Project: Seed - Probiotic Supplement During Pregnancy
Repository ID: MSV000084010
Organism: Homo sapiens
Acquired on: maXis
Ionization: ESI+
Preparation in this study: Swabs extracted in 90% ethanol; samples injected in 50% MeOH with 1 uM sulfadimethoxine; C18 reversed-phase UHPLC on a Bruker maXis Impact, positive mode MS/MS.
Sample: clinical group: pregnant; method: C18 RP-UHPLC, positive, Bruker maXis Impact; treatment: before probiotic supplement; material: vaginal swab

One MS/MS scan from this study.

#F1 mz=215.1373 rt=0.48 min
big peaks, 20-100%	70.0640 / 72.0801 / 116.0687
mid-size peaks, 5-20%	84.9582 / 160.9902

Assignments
F1 (215.1373): Ion C10H19N2O3+, likely [M+H]+ of C10H18N2O3; structure open. Likely class: Carboxylic acids and derivatives.
Peaks: m/z 116.0687 C5H10NO2+ (loss of C5H9NO) | m/z 72.0801 C4H10N+ (loss of C6H9NO3) | m/z 70.0640 C4H8N+ (loss of C6H11NO3)
